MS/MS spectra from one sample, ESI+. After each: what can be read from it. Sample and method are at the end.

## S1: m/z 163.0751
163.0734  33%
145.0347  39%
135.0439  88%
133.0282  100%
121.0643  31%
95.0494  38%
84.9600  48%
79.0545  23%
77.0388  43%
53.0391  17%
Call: Ion formula C10H11O2+; adduct and structure open. Confidence 0.99. Retention 0.1 min. CE 40.
Candidates for C10H12O3 [M+H-H2O]+, with the chance of each: Ethyl 4-methoxybenzoate, CCOC(=O)c1ccc(OC)cc1: 0.20 | other: 0.80
Assigned peaks: 53.0391 C4H5+ (C6H6O2 lost) | 77.0388 C6H5+ (C4H6O2 lost) | 79.0545 C6H7+ (C4H4O2 lost) | 95.0494 C6H7O+ (C4H4O lost) | 121.0643 C8H9O+ (C2H2O lost) | 133.0282 C8H5O2+ (C2H6 lost) | 135.0439 C8H7O2+ (C2H4 lost)

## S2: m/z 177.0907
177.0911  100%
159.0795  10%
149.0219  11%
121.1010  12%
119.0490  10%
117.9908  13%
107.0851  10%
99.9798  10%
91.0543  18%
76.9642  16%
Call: Ion formula C11H13O2+; adduct and structure open. Confidence 0.97. Retention 0.1 min. CE 40.
Candidates for C11H12O2 [M+H]+, with the chance of each: Allyl phenylacetate, C=CCOC(=O)Cc1ccccc1: 0.21 | other: 0.79
Assigned peaks: 91.0543 C7H7+ (C4H6O2 lost) | 107.0851 C8H11+ (C3H2O2 lost) | 119.0490 C8H7O+ (C3H6O lost) | 121.1010 C9H13+ (C2O2 lost) | 159.0795 C11H11O+ (H2O lost) | 177.0911 C11H13O2+ precursor

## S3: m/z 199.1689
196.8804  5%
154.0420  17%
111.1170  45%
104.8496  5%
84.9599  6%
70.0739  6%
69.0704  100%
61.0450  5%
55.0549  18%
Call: Ion formula C12H23O2+; adduct and structure open. Confidence 1.00. Retention 0.2 min. CE 40.
Candidates for C12H24O3 [M+H-H2O]+, with the chance of each: CC(C)C(=O)OCC(C)(C)C(O)C(C)C: 0.16 | other: 0.84
Assigned peaks: 55.0549 C4H7+ (C8H16O2 lost) | 69.0704 C5H9+ (C7H14O2 lost) | 111.1170 C8H15+ (C4H8O2 lost)

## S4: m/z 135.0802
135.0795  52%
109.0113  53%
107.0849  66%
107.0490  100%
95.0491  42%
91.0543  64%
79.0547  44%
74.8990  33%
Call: Ion formula C9H11O+; adduct and structure open. Confidence 1.00. Retention 0.3 min. CE 40.
Assigned peaks: 79.0547 C6H7+ (C3H4O lost) | 91.0543 C7H7+ (C2H4O lost) | 95.0491 C6H7O+ (C3H4 lost) | 107.0490 C7H7O+ (C2H4 lost) | 107.0849 C8H11+ (CO lost) | 135.0795 C9H11O+ precursor

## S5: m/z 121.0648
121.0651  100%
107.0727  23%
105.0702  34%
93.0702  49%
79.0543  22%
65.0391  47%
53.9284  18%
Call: Ion formula C8H9O+; adduct and structure open. Confidence 0.98. Retention 0.3 min. CE 40.
Assigned peaks: 65.0391 C5H5+ (C3H4O lost) | 79.0543 C6H7+ (C2H2O lost) | 93.0702 C7H9+ (CO lost) | 121.0651 C8H9O+ precursor

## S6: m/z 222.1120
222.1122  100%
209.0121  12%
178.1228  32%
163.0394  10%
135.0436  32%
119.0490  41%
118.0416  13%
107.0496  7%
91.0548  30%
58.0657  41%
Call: Ion formula C12H16NO3+; adduct and structure open. Confidence 1.00. Retention 0.4 min. CE 40.
Candidates for C12H16NO3 [M]+, with the chance of each: C[N+](C)(C)CC(=O)c1ccc(C(=O)O)cc1 (in silico): 0.14 | C[N+](C)(C)C(C(=O)O)C(=O)c1ccccc1 (in silico): 0.03 | other: 0.83
Assigned peaks: 58.0657 C3H8N+ (C9H8O3 lost) | 91.0548 C7H7+ (C5H9NO3 lost) | 107.0496 C7H7O+ (C5H9NO2 lost) | 118.0416 C8H6O+• | 119.0490 C8H7O+ (C4H9NO2 lost) | 135.0436 C8H7O2+ (C4H9NO lost) | 163.0394 C9H7O3+ (C3H9N lost) | 178.1228 C11H16NO+ (CO2 lost) | 222.1122 C12H16NO3+ precursor

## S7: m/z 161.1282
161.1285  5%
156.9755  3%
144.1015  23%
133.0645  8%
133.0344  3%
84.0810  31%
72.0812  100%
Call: Ion formula C7H17N2O2+; adduct and structure open. Class: Carboxylic acids and derivatives. Confidence 1.00. Retention 0.4 min. CE 40.
Assigned peaks: 72.0812 C4H10N+ (C3H7NO2 lost) | 84.0810 C5H10N+ (C2H7NO2 lost) | 144.1015 C7H14NO2+ (NH3 lost) | 161.1285 C7H17N2O2+ precursor

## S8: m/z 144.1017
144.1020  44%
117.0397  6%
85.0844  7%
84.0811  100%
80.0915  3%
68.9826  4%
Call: Ion formula C7H14NO2+; adduct and structure open. Confidence 0.98. Retention 0.4 min. CE 40.
Assigned peaks: 84.0811 C5H10N+ (C2H4O2 lost) | 144.1020 C7H14NO2+ precursor

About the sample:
Source: Homo sapiens
Instrument: Thermo Orbitrap Exploris 120
Method: positive ion mode, C18
Material: whole blood
Sample: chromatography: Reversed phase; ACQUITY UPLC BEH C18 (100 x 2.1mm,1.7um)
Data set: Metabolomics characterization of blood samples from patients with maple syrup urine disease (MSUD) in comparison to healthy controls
